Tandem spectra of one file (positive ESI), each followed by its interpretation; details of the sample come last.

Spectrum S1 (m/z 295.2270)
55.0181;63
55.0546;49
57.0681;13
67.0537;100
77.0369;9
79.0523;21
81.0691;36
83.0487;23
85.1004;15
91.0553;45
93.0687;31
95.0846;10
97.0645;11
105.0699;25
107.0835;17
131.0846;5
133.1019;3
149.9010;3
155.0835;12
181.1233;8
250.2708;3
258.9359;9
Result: The ion is C18H31O3+. (p = 1.00). RT 7.0 min.
Peak assignments: 55.0181 C3H3O+; 55.0546 C4H7+; 67.0537 C5H7+; 81.0691 C6H9+; 83.0487 C5H7O+; 85.1004 C6H13+; 95.0846 C7H11+; 97.0645 C6H9O+; 105.0699 C8H9+; 131.0846 C10H11+

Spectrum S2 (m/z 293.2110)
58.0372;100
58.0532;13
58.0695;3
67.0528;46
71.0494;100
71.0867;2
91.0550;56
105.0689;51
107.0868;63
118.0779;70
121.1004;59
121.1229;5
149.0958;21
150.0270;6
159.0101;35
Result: The ion is C18H29O3+. (p = 0.97). RT 7.3 min.
Peak assignments: 71.0494 C4H7O+; 91.0550 C7H7+; 105.0689 C8H9+; 118.0779 C9H10+•; 121.1004 C9H13+; 149.0958 C10H13O+

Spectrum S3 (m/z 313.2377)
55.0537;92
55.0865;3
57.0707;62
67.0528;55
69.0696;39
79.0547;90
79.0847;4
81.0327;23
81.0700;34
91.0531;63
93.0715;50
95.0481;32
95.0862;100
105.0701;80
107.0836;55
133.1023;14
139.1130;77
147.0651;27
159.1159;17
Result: The ion is C18H33O4+. (p = 0.98). RT 7.1 min.
Peak assignments: 55.0537 C4H7+; 57.0707 C4H9+; 69.0696 C5H9+; 79.0547 C6H7+; 81.0327 C5H5O+; 81.0700 C6H9+; 95.0481 C6H7O+; 95.0862 C7H11+; 105.0701 C8H9+; 147.0651 C6H11O4+; 159.1159 C12H15+

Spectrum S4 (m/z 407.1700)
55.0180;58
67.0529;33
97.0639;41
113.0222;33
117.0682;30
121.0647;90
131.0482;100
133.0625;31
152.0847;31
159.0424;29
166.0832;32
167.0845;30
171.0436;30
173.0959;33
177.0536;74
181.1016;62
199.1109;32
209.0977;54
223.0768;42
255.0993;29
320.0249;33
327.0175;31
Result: The ion is C21H27O8+. (p = 0.97). RT 7.7 min.
Peak assignments: 55.0180 C3H3O+; 97.0639 C6H9O+; 113.0222 C5H5O3+; 121.0647 C8H9O+; 131.0482 C9H7O+; 167.0845 C13H11+; 171.0436 C11H7O2+; 173.0959 C12H13O+; 177.0536 C10H9O3+; 181.1016 C14H13+; 199.1109 C14H15O+

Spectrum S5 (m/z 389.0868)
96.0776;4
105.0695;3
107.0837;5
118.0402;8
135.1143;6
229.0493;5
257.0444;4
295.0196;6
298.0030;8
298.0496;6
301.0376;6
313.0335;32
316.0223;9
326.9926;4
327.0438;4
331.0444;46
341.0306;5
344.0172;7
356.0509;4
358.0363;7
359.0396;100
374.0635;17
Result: C19H17O9+; most likely C19H16O9 as [M+H]+. No structure assigned. (p = 0.95). RT 7.6 min.
Peak assignments: 229.0493 C13H9O4+; 313.0335 C16H9O7+ (loss of C3H8O2); 331.0444 C16H11O8+ (loss of C3H6O); 359.0396 C17H11O9+ (loss of C2H6); 374.0635 C18H14O9+•
Chance of each structure for C19H16O9 [M+H]+: COc1cc2c(=O)oc3c(OC)c(OC)c(OC)c4c(=O)oc(c1OC)c2c34 (0.10); something else (0.90)

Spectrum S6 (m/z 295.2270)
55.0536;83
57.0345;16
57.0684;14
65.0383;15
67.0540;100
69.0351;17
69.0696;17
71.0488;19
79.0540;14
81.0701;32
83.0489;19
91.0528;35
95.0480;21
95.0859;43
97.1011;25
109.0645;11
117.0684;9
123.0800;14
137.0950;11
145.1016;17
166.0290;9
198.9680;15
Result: The ion is C18H31O3+. (p = 1.00). RT 7.1 min.
Peak assignments: 55.0536 C4H7+; 65.0383 C5H5+; 67.0540 C5H7+; 69.0696 C5H9+; 71.0488 C4H7O+; 79.0540 C6H7+; 81.0701 C6H9+; 83.0489 C5H7O+; 95.0859 C7H11+; 97.1011 C7H13+; 109.0645 C7H9O+; 123.0800 C8H11O+; 137.0950 C9H13O+; 145.1016 C11H13+

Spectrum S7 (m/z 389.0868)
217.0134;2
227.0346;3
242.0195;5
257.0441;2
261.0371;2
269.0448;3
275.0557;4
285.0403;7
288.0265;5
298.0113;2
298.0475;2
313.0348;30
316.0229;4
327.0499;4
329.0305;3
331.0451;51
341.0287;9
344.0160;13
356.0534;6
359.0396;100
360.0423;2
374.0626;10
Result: C19H17O9+; most likely C19H16O9 as [M+H]+. No structure assigned. (p = 0.98). RT 7.7 min.
Peak assignments: 313.0348 C16H9O7+ (loss of C3H8O2); 327.0499 C17H11O7+ (loss of C2H6O2); 331.0451 C16H11O8+ (loss of C3H6O); 341.0287 C17H9O8+ (loss of C2H8O); 359.0396 C17H11O9+ (loss of C2H6)
Chance of each structure for C19H16O9 [M+H]+: COc1cc2c(=O)oc3c(OC)c(OC)c(OC)c4c(=O)oc(c1OC)c2c34 (0.10); something else (0.90)

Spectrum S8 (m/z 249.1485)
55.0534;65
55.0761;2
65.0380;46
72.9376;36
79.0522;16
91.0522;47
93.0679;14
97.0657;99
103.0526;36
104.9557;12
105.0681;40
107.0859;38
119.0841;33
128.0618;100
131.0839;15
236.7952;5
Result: The ion is C15H21O3+. (p = 0.99). RT 7.3 min.
Peak assignments: 55.0534 C4H7+; 65.0380 C5H5+; 97.0657 C6H9O+; 107.0859 C8H11+; 128.0618 C10H8+•

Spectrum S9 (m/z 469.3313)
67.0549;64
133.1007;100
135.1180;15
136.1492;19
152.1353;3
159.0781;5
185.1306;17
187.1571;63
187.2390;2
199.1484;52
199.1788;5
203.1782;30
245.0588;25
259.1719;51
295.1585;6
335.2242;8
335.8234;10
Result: The ion is C30H45O4+. (p = 0.93). RT 7.3 min.
Peak assignments: 67.0549 C5H7+; 133.1007 C10H13+; 199.1484 C15H19+; 203.1782 C15H23+

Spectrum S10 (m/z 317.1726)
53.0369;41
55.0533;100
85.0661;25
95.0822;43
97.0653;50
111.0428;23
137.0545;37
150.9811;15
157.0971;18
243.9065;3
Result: Unknown. RT 7.3 min.

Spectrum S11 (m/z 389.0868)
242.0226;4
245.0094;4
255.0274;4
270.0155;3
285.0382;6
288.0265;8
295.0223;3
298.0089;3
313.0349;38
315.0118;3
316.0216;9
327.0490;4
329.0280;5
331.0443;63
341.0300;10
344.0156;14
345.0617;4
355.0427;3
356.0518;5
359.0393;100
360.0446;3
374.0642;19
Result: C19H17O9+; most likely C19H16O9 as [M+H]+. No structure assigned. (p = 0.97). RT 7.6 min.
Peak assignments: 285.0382 C15H9O6+; 313.0349 C16H9O7+ (loss of C3H8O2); 327.0490 C17H11O7+ (loss of C2H6O2); 329.0280 C16H9O8+ (loss of C3H8O); 331.0443 C16H11O8+ (loss of C3H6O); 341.0300 C17H9O8+ (loss of C2H8O); 359.0393 C17H11O9+ (loss of C2H6); 374.0642 C18H14O9+•
Chance of each structure for C19H16O9 [M+H]+: COc1cc2c(=O)oc3c(OC)c(OC)c(OC)c4c(=O)oc(c1OC)c2c34 (0.10); something else (0.90)

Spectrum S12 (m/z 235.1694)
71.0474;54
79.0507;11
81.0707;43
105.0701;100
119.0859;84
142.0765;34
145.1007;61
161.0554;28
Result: The ion is C15H23O2+. (p = 0.99). RT 7.1 min.
Peak assignments: 81.0707 C6H9+; 105.0701 C8H9+; 119.0859 C9H11+; 145.1007 C11H13+ (loss of C4H10O2)

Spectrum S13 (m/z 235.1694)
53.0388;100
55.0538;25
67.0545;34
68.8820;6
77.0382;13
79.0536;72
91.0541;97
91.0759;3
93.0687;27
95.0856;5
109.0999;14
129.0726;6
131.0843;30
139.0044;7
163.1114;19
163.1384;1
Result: The ion is C15H23O2+. (p = 1.00). RT 6.9 min.
Peak assignments: 53.0388 C4H5+; 55.0538 C4H7+; 67.0545 C5H7+; 77.0382 C6H5+; 79.0536 C6H7+; 91.0541 C7H7+; 95.0856 C7H11+; 163.1114 C11H15O+ (loss of C4H8O)

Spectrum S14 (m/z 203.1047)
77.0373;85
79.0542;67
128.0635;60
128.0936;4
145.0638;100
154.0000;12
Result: No annotation. RT 6.9 min.

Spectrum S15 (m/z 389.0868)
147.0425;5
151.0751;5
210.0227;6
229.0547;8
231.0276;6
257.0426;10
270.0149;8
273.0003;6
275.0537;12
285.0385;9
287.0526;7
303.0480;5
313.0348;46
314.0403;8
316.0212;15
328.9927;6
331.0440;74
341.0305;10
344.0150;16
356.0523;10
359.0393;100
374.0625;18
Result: C19H17O9+; most likely C19H16O9 as [M+H]+. No structure assigned. (p = 0.97). RT 7.7 min.
Peak assignments: 151.0751 C9H11O2+; 231.0276 C12H7O5+; 275.0537 C14H11O6+; 285.0385 C15H9O6+; 313.0348 C16H9O7+ (loss of C3H8O2); 316.0212 C15H8O8+•; 331.0440 C16H11O8+ (loss of C3H6O); 359.0393 C17H11O9+ (loss of C2H6); 374.0625 C18H14O9+•
Chance of each structure for C19H16O9 [M+H]+: COc1cc2c(=O)oc3c(OC)c(OC)c(OC)c4c(=O)oc(c1OC)c2c34 (0.10); something else (0.90)

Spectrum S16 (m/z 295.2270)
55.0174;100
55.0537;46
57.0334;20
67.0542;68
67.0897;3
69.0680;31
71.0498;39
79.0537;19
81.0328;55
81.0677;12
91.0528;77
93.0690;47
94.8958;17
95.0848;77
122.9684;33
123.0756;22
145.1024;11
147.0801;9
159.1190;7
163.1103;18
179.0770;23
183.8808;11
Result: The ion is C18H31O3+. (p = 0.99). RT 7.1 min.
Peak assignments: 55.0174 C3H3O+; 55.0537 C4H7+; 57.0334 C3H5O+; 67.0542 C5H7+; 71.0498 C4H7O+; 79.0537 C6H7+; 81.0328 C5H5O+; 93.0690 C7H9+; 95.0848 C7H11+; 147.0801 C10H11O+

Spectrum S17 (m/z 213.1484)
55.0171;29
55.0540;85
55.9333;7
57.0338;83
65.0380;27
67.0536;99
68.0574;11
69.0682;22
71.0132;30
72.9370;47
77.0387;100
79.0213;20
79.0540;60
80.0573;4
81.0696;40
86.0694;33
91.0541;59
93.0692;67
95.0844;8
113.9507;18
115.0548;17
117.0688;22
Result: The ion is C12H21O3+. (p = 1.00). RT 7.0 min.
Peak assignments: 55.0171 C3H3O+; 55.0540 C4H7+; 57.0338 C3H5O+; 65.0380 C5H5+; 67.0536 C5H7+; 71.0132 C3H3O2+; 77.0387 C6H5+; 79.0540 C6H7+; 81.0696 C6H9+; 91.0541 C7H7+; 93.0692 C7H9+; 115.0548 C9H7+ (loss of C3H14O3); 117.0688 C9H9+ (loss of C3H12O3)

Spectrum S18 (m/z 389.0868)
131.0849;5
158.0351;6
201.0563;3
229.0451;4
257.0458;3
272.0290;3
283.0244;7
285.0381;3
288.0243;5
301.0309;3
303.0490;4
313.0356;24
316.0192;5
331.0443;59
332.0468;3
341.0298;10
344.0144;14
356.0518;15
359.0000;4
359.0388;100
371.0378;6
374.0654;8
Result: C19H17O9+; most likely C19H16O9 as [M+H]+. No structure assigned. (p = 0.96). RT 7.6 min.
Peak assignments: 131.0849 C10H11+; 303.0490 C15H11O7+ (loss of C4H6O2); 331.0443 C16H11O8+ (loss of C3H6O); 341.0298 C17H9O8+ (loss of C2H8O); 356.0518 C18H12O8+•; 359.0388 C17H11O9+ (loss of C2H6)
Chance of each structure for C19H16O9 [M+H]+: COc1cc2c(=O)oc3c(OC)c(OC)c(OC)c4c(=O)oc(c1OC)c2c34 (0.10); something else (0.90)

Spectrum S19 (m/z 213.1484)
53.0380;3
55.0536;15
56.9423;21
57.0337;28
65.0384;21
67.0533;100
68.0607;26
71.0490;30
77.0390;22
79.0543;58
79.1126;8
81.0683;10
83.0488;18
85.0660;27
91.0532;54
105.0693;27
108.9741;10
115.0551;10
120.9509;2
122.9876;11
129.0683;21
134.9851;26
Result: The ion is C12H21O3+. (p = 0.97). RT 7.0 min.
Peak assignments: 55.0536 C4H7+; 57.0337 C3H5O+; 65.0384 C5H5+; 67.0533 C5H7+; 71.0490 C4H7O+; 77.0390 C6H5+; 79.0543 C6H7+; 83.0488 C5H7O+; 91.0532 C7H7+; 105.0693 C8H9+; 115.0551 C9H7+ (loss of C3H14O3)

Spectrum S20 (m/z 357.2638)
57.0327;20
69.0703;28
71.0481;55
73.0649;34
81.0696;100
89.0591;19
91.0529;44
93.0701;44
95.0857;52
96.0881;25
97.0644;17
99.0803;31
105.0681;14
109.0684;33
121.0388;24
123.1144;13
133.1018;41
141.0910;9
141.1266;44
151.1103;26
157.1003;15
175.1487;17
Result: The ion is C20H37O5+. (p = 0.98). RT 6.9 min.
Peak assignments: 57.0327 C3H5O+; 69.0703 C5H9+; 71.0481 C4H7O+; 73.0649 C4H9O+; 81.0696 C6H9+; 93.0701 C7H9+; 95.0857 C7H11+; 97.0644 C6H9O+; 99.0803 C6H11O+; 133.1018 C10H13+; 141.0910 C8H13O2+; 141.1266 C9H17O+; 157.1003 C12H13+; 175.1487 C13H19+

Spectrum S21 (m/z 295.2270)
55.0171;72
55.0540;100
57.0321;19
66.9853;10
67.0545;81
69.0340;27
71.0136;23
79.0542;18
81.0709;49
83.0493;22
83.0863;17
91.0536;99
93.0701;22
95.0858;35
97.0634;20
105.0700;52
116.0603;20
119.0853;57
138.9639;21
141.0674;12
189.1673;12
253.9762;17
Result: The ion is C18H31O3+. (p = 1.00). RT 7.0 min.
Peak assignments: 55.0171 C3H3O+; 55.0540 C4H7+; 67.0545 C5H7+; 69.0340 C4H5O+; 71.0136 C3H3O2+; 79.0542 C6H7+; 83.0493 C5H7O+; 83.0863 C6H11+; 91.0536 C7H7+; 93.0701 C7H9+; 95.0858 C7H11+; 105.0700 C8H9+; 119.0853 C9H11+

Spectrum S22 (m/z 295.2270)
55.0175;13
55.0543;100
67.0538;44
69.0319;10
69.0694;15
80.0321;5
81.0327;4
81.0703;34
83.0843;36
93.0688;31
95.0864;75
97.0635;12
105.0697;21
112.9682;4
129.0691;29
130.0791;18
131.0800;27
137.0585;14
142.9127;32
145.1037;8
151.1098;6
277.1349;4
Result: C18H31O3+; most likely C18H30O3 as [M+H]+. No structure assigned. (p = 0.92). RT 7.5 min.
Peak assignments: 55.0175 C3H3O+; 55.0543 C4H7+; 67.0538 C5H7+; 69.0694 C5H9+; 81.0327 C5H5O+; 81.0703 C6H9+; 93.0688 C7H9+; 95.0864 C7H11+; 105.0697 C8H9+; 129.0691 C10H9+

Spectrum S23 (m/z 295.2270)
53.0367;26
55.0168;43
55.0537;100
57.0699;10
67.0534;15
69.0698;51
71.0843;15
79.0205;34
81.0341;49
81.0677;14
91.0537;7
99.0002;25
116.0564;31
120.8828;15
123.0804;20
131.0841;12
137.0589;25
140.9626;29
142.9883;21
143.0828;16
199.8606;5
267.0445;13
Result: The ion is C18H31O3+. (p = 0.99). RT 7.4 min.
Peak assignments: 55.0168 C3H3O+; 55.0537 C4H7+; 57.0699 C4H9+; 67.0534 C5H7+; 69.0698 C5H9+; 81.0341 C5H5O+; 91.0537 C7H7+; 123.0804 C8H11O+; 137.0589 C8H9O2+

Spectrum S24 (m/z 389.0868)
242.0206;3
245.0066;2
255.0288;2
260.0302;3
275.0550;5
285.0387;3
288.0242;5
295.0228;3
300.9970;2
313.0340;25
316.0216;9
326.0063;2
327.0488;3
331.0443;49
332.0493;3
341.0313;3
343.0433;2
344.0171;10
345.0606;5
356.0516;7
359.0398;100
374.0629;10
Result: C19H17O9+; most likely C19H16O9 as [M+H]+. No structure assigned. (p = 0.98). RT 7.7 min.
Peak assignments: 275.0550 C14H11O6+; 313.0340 C16H9O7+ (loss of C3H8O2); 331.0443 C16H11O8+ (loss of C3H6O); 345.0606 C17H13O8+ (loss of C2H4O); 359.0398 C17H11O9+ (loss of C2H6); 374.0629 C18H14O9+•
Chance of each structure for C19H16O9 [M+H]+: COc1cc2c(=O)oc3c(OC)c(OC)c(OC)c4c(=O)oc(c1OC)c2c34 (0.10); something else (0.90)

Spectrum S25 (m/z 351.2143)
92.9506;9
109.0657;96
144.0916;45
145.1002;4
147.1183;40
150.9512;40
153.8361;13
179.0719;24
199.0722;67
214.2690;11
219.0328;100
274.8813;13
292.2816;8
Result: Not annotated. RT 6.9 min.

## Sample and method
Sample origin: Austrobuxus carunculatus
Preparation in this study: Fruit extracted with ethyl acetate; Agilent 6540 Q-TOF LC-MS/MS, DDA, positive ionisation.
Extract: ethyl acetate
Method: Agilent 6540 Q-TOF, DDA, positive mode
Material: fruit
Dataset: Austrobuxus carunculatus submission
MassIVE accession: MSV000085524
